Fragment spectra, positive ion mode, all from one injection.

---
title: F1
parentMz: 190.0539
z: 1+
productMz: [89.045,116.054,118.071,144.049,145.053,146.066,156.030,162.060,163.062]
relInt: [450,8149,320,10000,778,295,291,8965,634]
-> C7H12NO3S+; most likely C7H11NO3S as [M+H]+. No structure assigned. Class: Carboxylic acids and derivatives. (p = 0.94). It comes off at 3.6 min.
Peaks: 116.054 C5H10NS+ loss of C2H2O3; 144.049 C6H10NOS+ loss of CH2O2; 162.060 C6H12NO2S+ loss of CO
Chance of each structure for C7H11NO3S [M+H]+: CC(NC1CCSC1=O)C(=O)O, p=0.10; CC1(C)SCC(C(=O)O)N1C=O, p=0.10; 3-[formyl(methyl)amino]thiolane-3-carboxylic acid, CN(C=O)C1(C(=O)O)CCSC1, p=0.05; 3-formyl-5,5-dimethyl-1,3-thiazolidine-4-carboxylic acid, CC1(C)SCN(C=O)C1C(=O)O, p=0.04; 6,6-dimethyl-5-oxothiomorpholine-3-carboxylic acid, CC1(C)SCC(C(=O)O)NC1=O, p=0.04; not listed, p=0.67

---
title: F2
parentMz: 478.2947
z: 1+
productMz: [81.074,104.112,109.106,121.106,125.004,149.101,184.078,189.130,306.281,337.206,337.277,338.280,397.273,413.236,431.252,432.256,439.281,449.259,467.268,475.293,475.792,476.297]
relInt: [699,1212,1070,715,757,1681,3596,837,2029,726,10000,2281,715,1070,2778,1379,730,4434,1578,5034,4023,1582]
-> The ion is C23H45NO7P+. Class: Glycerophospholipids. (p = 0.99). It comes off at 6.4 min.
Peaks: 184.078 C12H10NO+; 189.130 C13H17O+; 306.281 C20H36NO+; 337.277 C21H37O3+; 397.273 C19H42O6P+ loss of C4H3NO; 439.281 C21H44O7P+ loss of C2HN

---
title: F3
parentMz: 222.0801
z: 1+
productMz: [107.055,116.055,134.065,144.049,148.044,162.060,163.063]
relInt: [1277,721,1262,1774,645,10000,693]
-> C8H16NO4S+; most likely C8H15NO4S as [M+H]+. No structure assigned. (p = 0.80). It comes off at 3.4 min.
Peaks: 107.055 C4H11OS+; 116.055 C5H10NS+; 134.065 C5H12NOS+ loss of C3H4O3; 144.049 C6H10NOS+ loss of C2H6O3; 148.044 C5H10NO2S+ loss of C3H6O2; 162.060 C6H12NO2S+ loss of C2H4O2

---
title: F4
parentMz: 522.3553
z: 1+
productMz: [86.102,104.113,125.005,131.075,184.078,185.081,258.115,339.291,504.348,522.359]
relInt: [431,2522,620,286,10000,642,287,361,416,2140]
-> Lipid LPC 18:1 (C26H52NO7P, [M+H]+), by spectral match. Belongs to lysophosphatidylcholine. It comes off at 6.8 min.
Peaks: 184.078 C12H10NO+; 339.291 C21H39O3+; 504.348 C26H51NO6P+ loss of H2O; 522.359 C26H53NO7P+ (precursor)

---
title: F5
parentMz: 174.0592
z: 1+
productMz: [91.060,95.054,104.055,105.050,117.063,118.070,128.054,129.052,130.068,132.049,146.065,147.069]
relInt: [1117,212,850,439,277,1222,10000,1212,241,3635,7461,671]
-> Tentative composition C7H12NO2S+. (p = 0.51). It comes off at 3.0 min.
Peaks: 104.055 C4H10NS+ loss of C3H2O2; 118.070 C5H12NS+ loss of C2O2; 128.054 C6H10NS+ loss of CH2O2; 132.049 C5H10NOS+ loss of C2H2O; 146.065 C6H12NOS+ loss of CO
Chance of each structure for C7H13NO3S [M+H-H2O]+: N-acetyl-dl-methionine, CSCCC(NC(C)=O)C(=O)O, p=0.21; not listed, p=0.79

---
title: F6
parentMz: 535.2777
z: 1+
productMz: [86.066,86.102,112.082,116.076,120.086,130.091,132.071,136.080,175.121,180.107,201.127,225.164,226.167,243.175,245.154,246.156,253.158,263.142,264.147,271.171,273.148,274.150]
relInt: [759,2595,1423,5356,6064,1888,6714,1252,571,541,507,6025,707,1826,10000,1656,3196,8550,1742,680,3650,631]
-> C26H39N4O8+; most likely C26H38N4O8 as [M+H]+. No structure assigned. Class: Polypeptides. (p = 0.92). It comes off at 3.7 min.
Peaks: 225.164 C17H21+; 271.171 C18H23O2+

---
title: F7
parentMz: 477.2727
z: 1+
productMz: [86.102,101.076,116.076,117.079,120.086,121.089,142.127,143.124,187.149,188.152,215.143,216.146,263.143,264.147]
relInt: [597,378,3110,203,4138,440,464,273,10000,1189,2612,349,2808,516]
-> C24H37N4O6+; most likely C24H36N4O6 as [M+H]+. No structure assigned. Class: Polypeptides. (p = 0.99). It comes off at 3.7 min.
Peaks: 187.149 C14H19+; 215.143 C15H19O+; 263.143 C14H19N2O3+
Chance of each structure for C24H36N4O6 [M+H]+: CCC(C)C(NC(=O)C(N)C(C)O)C(=O)NC(Cc1ccccc1)C(=O)N1CCCC1C(=O)O (in silico), p=0.13; CC(C)CC(NC(=O)C(N)C(C)O)C(=O)NC(Cc1ccccc1)C(=O)N1CCCC1C(=O)O (in silico), p=0.08; not listed, p=0.79

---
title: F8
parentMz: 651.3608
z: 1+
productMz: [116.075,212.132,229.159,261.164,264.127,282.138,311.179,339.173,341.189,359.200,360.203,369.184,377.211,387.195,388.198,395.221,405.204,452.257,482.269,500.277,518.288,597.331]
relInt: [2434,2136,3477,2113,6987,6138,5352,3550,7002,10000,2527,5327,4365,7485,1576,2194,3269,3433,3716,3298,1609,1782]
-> C32H51N4O10+; most likely C32H50N4O10 as [M+H]+. No structure assigned. Class: Carboxylic acids and derivatives. (p = 0.94). It comes off at 4.0 min.
Peaks: 264.127 C14H18NO4+; 339.173 C20H23N2O3+; 359.200 C20H27N2O4+; 369.184 C21H25N2O4+; 377.211 C20H29N2O5+; 387.195 C21H27N2O5+; 500.277 C27H38N3O6+; 518.288 C27H40N3O7+; 597.331 C32H45N4O7+ loss of 3 H2O
Chance of each structure for C32H50N4O10 [M+H]+: CC(C)CC(NC(=O)C(Cc1ccccc1)NCC(=O)C(O)C(O)C(O)CO)C(=O)NC(CC(C)C)C(=O)N1CCCC1C(=O)O (in silico), p=0.18; not listed, p=0.82

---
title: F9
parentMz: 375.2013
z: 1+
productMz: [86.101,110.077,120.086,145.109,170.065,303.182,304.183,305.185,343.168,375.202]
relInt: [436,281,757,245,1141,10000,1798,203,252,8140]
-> C16H32NaO8+; most likely C16H32O8 as [M+Na]+. No structure assigned. Class: Carboxylic acids and derivatives. (p = 0.92). It comes off at 3.9 min.
Chance of each structure for C16H32O8 [M+Na]+: CCCOCCOCCOCCOCCOCCOCCC(=O)O, p=0.10; CC(C)OCCOCCOCCOCCOCCOCCC(=O)O, p=0.08; not listed, p=0.82

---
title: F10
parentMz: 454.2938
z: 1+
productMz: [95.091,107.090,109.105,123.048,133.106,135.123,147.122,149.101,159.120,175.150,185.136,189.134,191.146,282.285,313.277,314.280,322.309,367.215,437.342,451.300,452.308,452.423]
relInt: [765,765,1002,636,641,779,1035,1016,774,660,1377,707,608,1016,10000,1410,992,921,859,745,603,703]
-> Level 3: LPE 16:0 | C21H44NO7P | [M+H]+. It comes off at 6.6 min.
Peaks: 313.277 C19H37O3+

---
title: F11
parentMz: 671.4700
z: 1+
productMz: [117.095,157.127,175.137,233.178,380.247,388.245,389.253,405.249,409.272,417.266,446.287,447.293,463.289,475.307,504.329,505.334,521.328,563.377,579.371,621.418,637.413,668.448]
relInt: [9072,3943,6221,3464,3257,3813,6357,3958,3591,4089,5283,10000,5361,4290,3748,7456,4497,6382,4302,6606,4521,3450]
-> Level 4: C35H56F2N10O | [M+H]+. It comes off at 10.2 min.
Peaks: 380.247 C22H30N5O+; 475.307 C22H36FN10O+; 504.329 C26H40F2N7O+; 521.328 C24H39F2N10O+; 563.377 C27H45F2N10O+; 579.371 C32H45F2N8+ loss of C3H12N2O

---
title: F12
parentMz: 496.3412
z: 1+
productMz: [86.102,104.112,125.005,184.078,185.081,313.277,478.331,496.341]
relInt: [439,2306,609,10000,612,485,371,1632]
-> The ion is C24H51NO7P+. Class: Glycerophospholipids. (p = 0.99). It comes off at 6.6 min.
Peaks: 184.078 C12H10NO+; 313.277 C19H37O3+; 496.341 C24H51NO7P+ (precursor)

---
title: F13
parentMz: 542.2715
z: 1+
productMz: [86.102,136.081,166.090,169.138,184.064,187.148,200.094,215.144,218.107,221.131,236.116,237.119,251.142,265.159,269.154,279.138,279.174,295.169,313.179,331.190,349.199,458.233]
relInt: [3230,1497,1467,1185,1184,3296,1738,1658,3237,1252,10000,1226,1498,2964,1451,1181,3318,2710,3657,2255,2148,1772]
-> C25H40N3O10+; most likely C25H39N3O10 as [M+H]+. No structure assigned. Class: Carboxylic acids and derivatives. (p = 0.91). It comes off at 3.4 min.
Peaks: 187.148 C14H19+; 200.094 C9H14NO4+; 215.144 C15H19O+; 221.131 C12H17N2O2+; 251.142 C13H19N2O3+; 269.154 C18H21O2+; 279.138 C19H19O2+; 349.199 C15H29N2O7+; 458.233 C24H32N3O6+ loss of CH8O4
Chance of each structure for C25H39N3O10 [M+H]+: CC(C)CC(NC(=O)C(NCC(=O)C(O)C(O)C(O)CO)C(C)O)C(=O)NC(Cc1ccccc1)C(=O)O (in silico), p=0.15; CCC(C)C(NC(=O)C(NCC(=O)C(O)C(O)C(O)CO)C(C)O)C(=O)NC(Cc1ccccc1)C(=O)O (in silico), p=0.03; not listed, p=0.82

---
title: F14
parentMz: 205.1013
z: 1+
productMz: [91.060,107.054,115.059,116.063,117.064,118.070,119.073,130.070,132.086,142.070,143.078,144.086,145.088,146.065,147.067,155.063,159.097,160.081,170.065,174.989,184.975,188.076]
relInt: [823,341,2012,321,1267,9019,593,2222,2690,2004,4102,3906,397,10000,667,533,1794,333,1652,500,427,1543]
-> Formula C8H16N2O2S ([M+H]+), rings plus double bonds: 2. No structure assigned. It comes off at 1.5 min.
Peaks: 91.060 C4H11S+; 115.059 C6H11S+ loss of C2H6N2O2; 118.070 C5H12NS+ loss of C3H5NO2; 130.070 C6H12NS+ loss of C2H5NO2; 132.086 C6H14NS+ loss of C2H3NO2; 142.070 C7H12NS+ loss of CH5NO2; 144.086 C7H14NS+ loss of CH3NO2; 146.065 C6H12NOS+ loss of C2H5NO; 155.063 C7H11N2S+ loss of CH6O2; 159.097 C7H15N2S+ loss of CH2O2; 170.065 C8H12NOS+ loss of H2O + NH3; 188.076 C8H14NO2S+ loss of NH3

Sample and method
Organism: Mus musculus
Instrument: impact
Material: feces
Health: healthy
Time: day 64 post-infection
Latitude and longitude as deposited: 32.84 N, 117.26 W
Treatment: uninfected control
Infection phase: post
Method: LC-MS C18 positive ESI, maXis Impact
Extract: 50% methanol
Accession: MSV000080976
